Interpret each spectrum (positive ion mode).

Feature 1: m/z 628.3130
628.3116 <100> (precursor)
385.1500 <2>
314.1158 <5>
244.1668 <25>
226.1546 <2> (C11H20N3O2+)
147.1115 <8> (C6H15N2O2+)
130.0858 <3> (C6H12NO2+)
129.1011 <3> (C6H13N2O+)
104.0520 <15> (C4H10NS+)
84.0802 <2> (C5H10N+)
Annotation: Likely formula C27H45N7O8S ([M+H]+, ion C27H46N7O8S+). Class: Polypeptides. RT 1.4 min.
Chance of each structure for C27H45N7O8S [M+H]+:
  CSCCC(NC(=O)C(C)NC(=O)C1CCC(=O)N1)C(=O)NC(C)C(=O)N1CCCC1C(=O)NC(CCCCN)C(=O)O (in silico) (20%)
  not listed (80%)

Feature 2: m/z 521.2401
262.1273 <16>
261.1232 <100> (C14H17N2O3+)
233.1277 <4> (C13H17N2O2+)
155.0786 <8>
154.0757 <4>
136.0757 <18> (C8H10NO+)
107.0499 <6> (C7H7O+)
Annotation: Composition C28H33N4O6+; not identified further. Class: Carboxylic acids and derivatives. RT 1.4 min.

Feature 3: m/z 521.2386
262.1269 <15>
261.1236 <100> (C14H17N2O3+)
233.1276 <5> (C13H17N2O2+)
155.0808 <8> (C7H11N2O2+)
154.0751 <6>
147.0446 <2>
137.0786 <3>
136.0744 <16> (C8H10NO+)
129.1014 <3>
107.0487 <10> (C7H7O+)
Annotation: Composition C28H33N4O6+; not identified further. RT 1.4 min.

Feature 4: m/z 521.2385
262.1259 <14>
261.1227 <100> (C14H17N2O3+)
233.1282 <3>
155.0808 <9> (C7H11N2O2+)
154.0736 <3>
136.0753 <17> (C8H10NO+)
107.0484 <7> (C7H7O+)
Annotation: Composition C28H33N4O6+; not identified further. Class: Carboxylic acids and derivatives. RT 1.4 min.

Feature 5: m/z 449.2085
317.6818 <80>
316.1342 <65>
261.1255 <48> (C11H21N2O3S+)
247.1113 <82> (C10H19N2O3S+)
203.1025 <68> (C8H15N2O4+)
185.0933 <57> (C11H11N3+•)
175.1091 <36> (C10H13N3+•)
130.0855 <36> (C6H12NO2+)
116.0701 <50> (C5H10NO2+)
104.0524 <100> (C4H10NS+)
Annotation: Likely formula C18H32N4O7S ([M+H]+, ion C18H33N4O7S+). Class: Carboxylic acids and derivatives. RT 1.5 min.
Chance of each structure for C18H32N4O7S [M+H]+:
  CSCCC(NC(=O)C(NC(=O)C(N)C(C)O)C(C)O)C(=O)N1CCCC1C(=O)O (47%)
  not listed (53%)

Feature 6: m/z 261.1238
261.1238 <100> (precursor)
233.1282 <6> (C13H17N2O2+ loss of CO)
155.0813 <11> (C7H11N2O2+ (*C1N=C(O)C2CCCN2C1=O))
154.0738 <8> (C7H10N2O2+•)
137.0781 <3>
136.0757 <37> (C8H10NO+ tyrosine immonium)
119.0490 <2> (C8H7O+)
113.0702 <3> (C5H9N2O+)
107.0489 <19> (C7H7O+ hydroxybenzyl)
98.0597 <5> (C5H8NO+)
Annotation: Putatively cyclo(tyrosyl-prolyl) (C14H16N2O3, [M+H]+): O=C1C(Cc2ccc(O)cc2)N=C(O)C2CCCN12. Compound class: Organic acids and derivatives > Carboxylic acids and derivatives. Co-elutes with scan 5, which gives this ion as a fragment: possibly formed in the source. RT 1.5 min.

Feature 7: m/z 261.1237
261.1236 <100> (precursor)
233.1286 <6> (C13H17N2O2+ loss of CO)
155.0810 <11> (C7H11N2O2+ (*C1N=C(O)C2CCCN2C1=O))
154.0733 <8> (C7H10N2O2+•)
137.0783 <3>
136.0752 <35> (C8H10NO+ tyrosine immonium)
119.0485 <3> (C8H7O+)
113.0707 <3> (C5H9N2O+)
107.0486 <19> (C7H7O+ hydroxybenzyl)
98.0597 <5> (C5H8NO+)
Annotation: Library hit: cyclo(tyrosyl-prolyl); C14H16N2O3; [M+H]+; O=C1C(Cc2ccc(O)cc2)N=C(O)C2CCCN12. May be an in-source fragment of scan 5. RT 1.5 min.

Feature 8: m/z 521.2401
262.1263 <15>
261.1237 <100> (C14H17N2O3+)
233.1297 <3>
155.0815 <9> (C7H11N2O2+)
154.0740 <4>
147.0443 <2>
136.0753 <18> (C8H10NO+)
107.0488 <7> (C7H7O+)
Annotation: Composition C28H33N4O6+; not identified further. Class: Carboxylic acids and derivatives. RT 1.5 min.

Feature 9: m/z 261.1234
261.1234 <100> (precursor)
233.1281 <5> (C13H17N2O2+ loss of CO)
155.0813 <10> (C7H11N2O2+)
154.0737 <7> (C7H10N2O2+•)
137.0783 <3>
136.0756 <34> (C8H10NO+)
119.0484 <3> (C8H7O+)
113.0704 <3> (C5H9N2O+)
107.0486 <17> (C7H7O+)
98.0601 <4> (C5H8NO+)
Annotation: Level 3: C14H16N2O3 | [M+H]+ | cyclo(tyrosyl-prolyl) or isomer | O=C1C(Cc2ccc(O)cc2)N=C(O)C2CCCN12. Class: Organic acids and derivatives / Carboxylic acids and derivatives. Possibly an in-source product of scan 5. RT 1.5 min.

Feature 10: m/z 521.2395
262.1263 <15>
261.1233 <100> (C14H17N2O3+)
233.1295 <3>
155.0809 <9> (C7H11N2O2+)
154.0732 <5>
136.0755 <20> (C8H10NO+)
107.0491 <6> (C7H7O+)
Annotation: Composition C28H33N4O6+; not identified further. Class: Carboxylic acids and derivatives. RT 1.5 min.

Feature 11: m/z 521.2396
262.1261 <14>
261.1234 <100> (C14H17N2O3+)
233.1281 <3>
155.0809 <9> (C7H11N2O2+)
154.0735 <5>
136.0755 <22> (C8H10NO+)
107.0489 <7> (C7H7O+)
Annotation: Composition C28H33N4O6+; not identified further. Class: Carboxylic acids and derivatives. RT 1.5 min.

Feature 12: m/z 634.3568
634.3550 <81> (precursor)
391.2346 <22>
343.1981 <14>
328.1648 <21> (C18H22N3O3+)
292.1656 <11> (C15H22N3O3+)
244.1650 <24> (C11H22N3O3+)
244.1293 <100>
147.0778 <12> (C8H9N3+•)
136.0765 <14> (C8H10NO+)
129.1029 <32> (C6H13N2O+)
Annotation: Likely formula C30H47N7O8 ([M+H]+, ion C30H48N7O8+). Class: Carboxylic acids and derivatives. RT 1.6 min.
Chance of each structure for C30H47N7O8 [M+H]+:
  CC(C)C(NC(=O)C(CCCCN)NC(=O)C(N)Cc1ccc(O)cc1)C(=O)N1CCCC1C(=O)NC(CCC(N)=O)C(=O)O (in silico) (21%)
  CC(C)C(NC(=O)C(Cc1ccc(O)cc1)NC(=O)C(N)CCCCN)C(=O)N1CCCC1C(=O)NC(CCC(N)=O)C(=O)O (in silico) (4%)
  not listed (75%)

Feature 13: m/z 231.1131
231.1116 <25> (precursor)
214.0872 <36> (C13H12NO2+ loss of NH3)
188.0708 <13> (C11H10NO2+ loss of C2H5N)
168.0796 <14> (C12H10N+ loss of CH5NO2)
167.0750 <8>
159.1021 <17>
158.0961 <100> (C11H12N+ loss of C2H3NO2)
144.0812 <11> (C10H10N+ loss of C3H5NO2)
143.0736 <24> (C10H9N+•)
130.0659 <16> (C9H8N+)
Annotation: Formula C13H14N2O2, ion [M+H]+. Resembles Tetrahydroharman-3-carboxylic acid (CC1NC(C(=O)O)Cc2c1[nH]c1ccccc21) but not peak for peak; possibly an isomer. RT 1.6 min.

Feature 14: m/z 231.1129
231.1132 <27> (precursor)
214.0852 <29> (C13H12NO2+ loss of NH3)
188.0705 <21> (C11H10NO2+ loss of C2H5N)
168.0805 <13> (C12H10N+ loss of CH5NO2)
159.0977 <9>
158.0961 <100> (C11H12N+ loss of C2H3NO2)
156.0791 <5>
144.0800 <7> (C10H10N+ loss of C3H5NO2)
143.0717 <13> (C10H9N+•)
130.0652 <10> (C9H8N+ indolylmethyl (quinolinium))
Annotation: Level 2: Tetrahydroharman-3-carboxylic acid | C13H14N2O2 | [M+H]+ | CC1NC(C(=O)O)Cc2c1[nH]c1ccccc21. RT 1.6 min.

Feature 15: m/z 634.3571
634.3557 <100> (precursor)
391.2361 <23> (C25H31N2O2+)
343.1996 <13> (C20H27N2O3+)
328.1682 <11>
245.1334 <12>
244.1633 <11>
244.1301 <99>
147.0757 <18> (C5H11N2O3+)
136.0746 <13> (C8H10NO+)
129.1025 <36> (C6H13N2O+)
Annotation: Likely formula C30H47N7O8 ([M+H]+, ion C30H48N7O8+). Class: Carboxylic acids and derivatives. RT 1.6 min.
Chance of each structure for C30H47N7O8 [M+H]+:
  CC(C)C(NC(=O)C(CCCCN)NC(=O)C(N)Cc1ccc(O)cc1)C(=O)N1CCCC1C(=O)NC(CCC(N)=O)C(=O)O (in silico) (21%)
  CC(C)C(NC(=O)C(Cc1ccc(O)cc1)NC(=O)C(N)CCCCN)C(=O)N1CCCC1C(=O)NC(CCC(N)=O)C(=O)O (in silico) (4%)
  not listed (75%)

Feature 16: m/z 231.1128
231.1139 <34> (precursor)
214.0857 <38> (C13H12NO2+ loss of NH3)
188.0707 <25> (C11H10NO2+ loss of C2H5N)
168.0808 <11> (C12H10N+ loss of CH5NO2)
159.0997 <13>
158.0963 <100> (C11H12N+ loss of C2H3NO2)
154.0655 <6> (C11H8N+ loss of C2H7NO2)
144.0789 <6>
143.0728 <20> (C10H9N+•)
130.0641 <13> (C9H8N+ indolylmethyl (quinolinium))
Annotation: [M+H]+ of Tetrahydroharman-3-carboxylic acid (C13H14N2O2); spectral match. CC1NC(C(=O)O)Cc2c1[nH]c1ccccc21. RT 1.6 min.

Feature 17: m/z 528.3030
528.3047 <100> (precursor)
510.2908 <15> (C24H40N5O7+ loss of H2O)
319.1694 <12>
318.1651 <51> (C13H24N3O6+)
313.1944 <10>
312.1924 <65>
217.1181 <79> (C9H17N2O4+)
211.1456 <31>
184.1524 <11>
183.1485 <44> (C10H19N2O+)
Annotation: Likely formula C24H41N5O8 ([M+H]+, ion C24H42N5O8+). Class: Polypeptides. RT 1.6 min.
Chance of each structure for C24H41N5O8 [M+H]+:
  CCC(C)C(NC(=O)C1CCCN1)C(=O)NC(C(=O)N1CCCC1C(=O)NC(C(=O)O)C(C)O)C(C)O (in silico) (8%)
  CC(C)CC(NC(=O)C1CCCN1)C(=O)NC(C(=O)N1CCCC1C(=O)NC(C(=O)O)C(C)O)C(C)O (in silico) (5%)
  not listed (87%)

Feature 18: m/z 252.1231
252.1265 <20>
206.1184 <100> (C12H16NO2+ loss of CH2O2)
192.1015 <31> (C11H14NO2+ loss of C2H4O2)
146.0964 <78> (C10H12N+)
129.1024 <11>
120.0788 <21>
119.0713 <12>
118.0651 <15> (C8H8N+)
86.0948 <22>
84.0807 <24> (C5H10N+)
Annotation: Likely formula C13H17NO4 ([M+H]+, ion C13H18NO4+). Class: Carboxylic acids and derivatives. RT 1.7 min.

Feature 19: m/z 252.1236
252.1215 <26> (precursor)
207.1219 <13>
206.1185 <99> (C12H16NO2+ loss of CH2O2)
192.1028 <35> (C11H14NO2+ loss of C2H4O2)
146.0970 <100> (C10H12N+)
129.1024 <14>
119.0726 <19> (C8H9N+•)
105.0695 <11> (C8H9+)
86.0965 <24> (C5H12N+)
84.0778 <17>
Annotation: Likely formula C13H17NO4 ([M+H]+, ion C13H18NO4+). Class: Carboxylic acids and derivatives. RT 1.7 min.

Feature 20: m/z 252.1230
252.1228 <27> (precursor)
207.1196 <13>
206.1170 <100> (C12H16NO2+ loss of CH2O2)
192.1021 <26> (C11H14NO2+ loss of C2H4O2)
146.0950 <58> (C10H12N+)
144.0822 <7>
117.0543 <9> (C5H9O3+)
105.0716 <8>
103.0551 <8> (C8H7+)
86.0942 <10>
Annotation: Likely formula C13H17NO4 ([M+H]+, ion C13H18NO4+). Class: Carboxylic acids and derivatives. RT 1.7 min.
Chance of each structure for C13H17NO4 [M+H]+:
  COC(=O)C(C)NC(Cc1ccccc1)C(=O)O (in silico) (10%)
  1-methyl hydrogen 3-phenyl-2(s),2'(s)-iminodipropionate, COC(=O)C(Cc1ccccc1)NC(C)C(=O)O (8%)
  CC(CC(=O)O)NC(Cc1ccccc1)C(=O)O (in silico) (4%)
  not listed (78%)

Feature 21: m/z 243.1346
226.1281 <14>
225.1251 <33>
197.1284 <100> (C10H17N2O2+ loss of CH2O2)
130.0456 <11>
129.0654 <19> (C5H9N2O2+)
120.0817 <26> (C8H10N+)
105.0722 <8>
86.0960 <49> (C5H12N+)
85.0457 <7>
84.0441 <49> (C4H6NO+)
Annotation: Likely formula C11H18N2O4 ([M+H]+, ion C11H19N2O4+). Class: Carboxylic acids and derivatives. RT 1.8 min.
Chance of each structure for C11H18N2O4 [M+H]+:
  CC(C)CC1NC(=O)C(CCC(=O)O)NC1=O (38%)
  Pyroglutamylleucine, CC(C)CC(NC(=O)C1CCC(=O)N1)C(=O)O (6%)
  3-(5-butan-2-yl-3,6-dioxopiperazin-2-yl)propanoic acid, CCC(C)C1NC(=O)C(CCC(=O)O)NC1=O (6%)
  not listed (50%)

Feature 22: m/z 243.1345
243.1333 <6> (precursor)
226.1275 <6>
225.1248 <32>
197.1293 <100> (C10H17N2O2+ loss of CH2O2)
181.0947 <6>
130.0487 <7> (C5H8NO3+)
129.0648 <8> (C5H9N2O2+)
120.0792 <18> (C8H10N+)
86.0955 <31> (C5H12N+)
84.0442 <15> (C4H6NO+)
Annotation: Likely formula C11H18N2O4 ([M+H]+, ion C11H19N2O4+). Class: Carboxylic acids and derivatives. RT 1.9 min.
Chance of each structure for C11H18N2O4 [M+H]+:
  CC(C)CC1NC(=O)C(CCC(=O)O)NC1=O (8%)
  Pyroglutamylleucine, CC(C)CC(NC(=O)C1CCC(=O)N1)C(=O)O (3%)
  not listed (89%)

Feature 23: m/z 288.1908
175.1073 <22> (C7H15N2O3+)
171.1122 <28> (C8H15N2O2+)
157.0959 <13> (C7H13N2O2+)
143.1176 <26> (C7H15N2O+)
129.1012 <49> (C6H13N2O+)
120.0812 <21> (C8H10N+)
118.0844 <12>
106.0486 <12> (C3H8NO3+)
86.0959 <100> (C5H12N+)
84.0427 <12>
Annotation: Likely formula C13H25N3O4 ([M+H]+, ion C13H26N3O4+). RT 2.0 min.
Chance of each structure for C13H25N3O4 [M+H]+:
  Gly-Val-Leu, CC(C)CC(NC(=O)C(NC(=O)CN)C(C)C)C(=O)O (10%)
  Gly-Leu-Val, CC(C)CC(NC(=O)CN)C(=O)NC(C(=O)O)C(C)C (8%)
  Leu-Gly-Val, CC(C)CC(N)C(=O)NCC(=O)NC(C(=O)O)C(C)C (7%)
  Gly-Ile-Val, CCC(C)C(NC(=O)CN)C(=O)NC(C(=O)O)C(C)C (6%)
  Gly-Val-Ile, CCC(C)C(NC(=O)C(NC(=O)CN)C(C)C)C(=O)O (5%)
  not listed (64%)

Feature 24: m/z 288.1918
288.1916 <10> (precursor)
175.1078 <21> (C7H15N2O3+)
171.1123 <30> (C8H15N2O2+)
157.0962 <6> (C7H13N2O2+)
143.1181 <12> (C7H15N2O+)
129.1022 <20> (C6H13N2O+)
120.0807 <12> (C8H10N+)
118.0851 <10> (C5H12NO2+)
86.0960 <100> (C5H12N+)
84.0442 <5> (C4H6NO+)
Annotation: Likely formula C13H25N3O4 ([M+H]+, ion C13H26N3O4+). Class: Polypeptides. RT 2.0 min.
Chance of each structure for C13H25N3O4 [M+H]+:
  Leu-Gly-Val, CC(C)CC(N)C(=O)NCC(=O)NC(C(=O)O)C(C)C (28%)
  Ile-Gly-Val, CCC(C)C(N)C(=O)NCC(=O)NC(C(=O)O)C(C)C (17%)
  not listed (55%)

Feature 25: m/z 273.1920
273.1913 <100> (precursor)
268.1307 <5>
256.1657 <10> (C12H22N3O3+ loss of NH3)
214.1434 <12> (C11H20NO3+ loss of CH5N3)
175.1187 <15> (C6H15N4O2+ loss of C6H10O)
158.0936 <20>
116.0705 <9> (C5H10NO2+)
113.0708 <6> (C5H9N2O+)
112.0864 <5> (C5H10N3+)
86.0976 <5>
Annotation: Likely formula C12H24N4O3 ([M+H]+, ion C12H25N4O3+). Class: Carboxylic acids and derivatives. RT 2.0 min.
Chance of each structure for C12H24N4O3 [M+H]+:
  Arg-C6:0, CCCCCC(=O)NC(CCCNC(=N)N)C(=O)O (in silico) (11%)
  CC(C)CCC(=O)NC(CCCNC(=N)N)C(=O)O (in silico) (3%)
  not listed (86%)

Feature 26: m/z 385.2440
385.2442 <65> (precursor)
363.1772 <26>
315.1516 <23>
286.1748 <100> (C13H24N3O4+ loss of C5H9NO)
211.1437 <16> (C11H19N2O2+)
197.1276 <40> (C10H17N2O2+)
183.1487 <24> (C10H19N2O+)
169.1336 <32> (C9H17N2O+)
110.0703 <38> (C5H8N3+)
86.0957 <18> (C5H12N+)
Annotation: Likely formula C18H32N4O5 ([M+H]+, ion C18H33N4O5+). RT 2.0 min.
Chance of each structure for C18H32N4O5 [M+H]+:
  CC(C)CC(NC(=O)C1CCCN1C(=O)C(N)C(C)C)C(=O)NCC(=O)O (in silico) (15%)
  CCC(C)C(NC(=O)C1CCCN1C(=O)C(N)C(C)C)C(=O)NCC(=O)O (in silico) (4%)
  not listed (81%)

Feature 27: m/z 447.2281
447.2277 <94> (precursor)
342.1881 <65> (C17H28NO6+)
316.1873 <100>
229.0996 <44>
201.1065 <28> (C9H17N2OS+)
183.1499 <35> (C10H19N2O+)
147.0775 <36> (C8H9N3+•)
104.0523 <41> (C4H10NS+)
86.0964 <62> (C5H12N+)
84.0448 <29> (C4H6NO+)
Annotation: Likely formula C19H34N4O6S ([M+H]+, ion C19H35N4O6S+). RT 2.1 min.
Chance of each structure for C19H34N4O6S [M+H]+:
  CSCCC(N)C(=O)N1CCCC1C(=O)NC(CC(C)C)C(=O)NC(CO)C(=O)O (in silico) (8%)
  CCC(C)C(NC(=O)C1CCCN1C(=O)C(N)CCSC)C(=O)NC(CO)C(=O)O (in silico) (7%)
  not listed (85%)

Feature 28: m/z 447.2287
447.2280 <100> (precursor)
342.1858 <51> (C16H28N3O3S+)
316.1873 <86>
229.1015 <39>
211.1453 <26>
201.1080 <34>
183.1485 <33> (C10H19N2O+)
104.0526 <40> (C4H10NS+)
86.0967 <49> (C5H12N+)
84.0421 <15>
Annotation: Likely formula C19H34N4O6S ([M+H]+, ion C19H35N4O6S+). RT 2.1 min.
Chance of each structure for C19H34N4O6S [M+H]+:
  CSCCC(N)C(=O)N1CCCC1C(=O)NC(CC(C)C)C(=O)NC(CO)C(=O)O (in silico) (8%)
  CCC(C)C(NC(=O)C1CCCN1C(=O)C(N)CCSC)C(=O)NC(CO)C(=O)O (in silico) (7%)
  not listed (85%)

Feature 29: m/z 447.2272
447.2270 <100> (precursor)
342.1855 <46> (C16H28N3O3S+)
316.1864 <71> (C14H26N3O5+)
229.0997 <34>
219.1331 <14> (C9H19N2O4+)
211.1460 <20> (C16H19+)
201.1056 <23> (C9H17N2OS+)
183.1492 <29> (C10H19N2O+)
104.0529 <22> (C4H10NS+)
86.0961 <39> (C5H12N+)
Annotation: Likely formula C19H34N4O6S ([M+H]+, ion C19H35N4O6S+). RT 2.1 min.
Chance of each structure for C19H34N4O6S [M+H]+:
  CSCCC(N)C(=O)N1CCCC1C(=O)NC(CC(C)C)C(=O)NC(CO)C(=O)O (in silico) (8%)
  CCC(C)C(NC(=O)C1CCCN1C(=O)C(N)CCSC)C(=O)NC(CO)C(=O)O (in silico) (7%)
  not listed (85%)

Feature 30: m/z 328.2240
328.2238 <21> (precursor)
230.1580 <11>
229.1552 <100> (C11H21N2O3+ loss of C5H9NO)
197.1286 <13> (C10H17N2O2+)
169.1337 <9> (C9H17N2O+)
Annotation: Likely formula C16H29N3O4 ([M+H]+, ion C16H30N3O4+). Class: Carboxylic acids and derivatives. RT 2.3 min.
Chance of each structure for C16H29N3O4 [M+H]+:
  Diprotin B, CC(C)CC(NC(=O)C1CCCN1C(=O)C(N)C(C)C)C(=O)O (50%)
  CCC(C)C(NC(=O)C1CCCN1C(=O)C(N)C(C)C)C(=O)O (31%)
  not listed (19%)

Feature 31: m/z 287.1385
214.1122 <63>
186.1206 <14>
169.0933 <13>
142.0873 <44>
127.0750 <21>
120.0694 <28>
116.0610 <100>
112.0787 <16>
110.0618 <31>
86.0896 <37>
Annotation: No annotation. RT 2.4 min.

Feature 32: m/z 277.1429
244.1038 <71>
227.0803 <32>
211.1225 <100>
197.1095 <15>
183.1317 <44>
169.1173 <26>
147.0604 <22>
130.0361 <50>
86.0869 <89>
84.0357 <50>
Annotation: No confident match or formula. RT 2.4 min.

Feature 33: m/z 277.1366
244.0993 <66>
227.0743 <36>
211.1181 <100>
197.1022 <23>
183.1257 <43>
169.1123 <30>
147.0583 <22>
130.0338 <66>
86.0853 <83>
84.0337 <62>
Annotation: No annotation. RT 2.4 min.

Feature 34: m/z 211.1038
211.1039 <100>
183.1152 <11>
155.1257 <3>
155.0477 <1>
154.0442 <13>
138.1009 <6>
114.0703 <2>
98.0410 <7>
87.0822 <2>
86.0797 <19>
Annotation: Unknown. RT 2.4 min.

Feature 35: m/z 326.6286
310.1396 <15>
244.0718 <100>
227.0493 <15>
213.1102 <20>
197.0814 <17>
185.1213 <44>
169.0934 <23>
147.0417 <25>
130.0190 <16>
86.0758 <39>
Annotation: No confident match or formula. RT 2.5 min.

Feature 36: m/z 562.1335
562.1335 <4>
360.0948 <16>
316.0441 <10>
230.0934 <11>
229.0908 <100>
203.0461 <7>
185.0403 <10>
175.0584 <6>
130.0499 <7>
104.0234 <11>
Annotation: Not annotated. RT 2.5 min.

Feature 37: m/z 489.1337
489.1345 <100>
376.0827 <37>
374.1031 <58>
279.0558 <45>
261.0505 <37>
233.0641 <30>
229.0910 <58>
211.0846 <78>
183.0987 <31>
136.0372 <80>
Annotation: No annotation. RT 2.5 min.

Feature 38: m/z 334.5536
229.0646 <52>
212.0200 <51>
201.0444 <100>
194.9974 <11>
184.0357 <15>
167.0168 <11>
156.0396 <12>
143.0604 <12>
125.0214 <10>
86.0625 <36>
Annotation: Not annotated. RT 2.6 min.

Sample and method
Species named by the depositors: Homo sapiens
Acquired on: maXis
Preparation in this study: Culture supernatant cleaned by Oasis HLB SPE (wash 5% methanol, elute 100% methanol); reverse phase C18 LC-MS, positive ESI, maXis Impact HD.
This injection: material: culture supernatant; extract: SPE, 100% methanol elution; medium: tryptic soy broth; method: C18 reverse phase, positive ESI, maXis Impact HD; setting: anaerobic; strain: Bifidobacterium longum subsp. longum 2-2B
Study: HMP cultures full set
Repository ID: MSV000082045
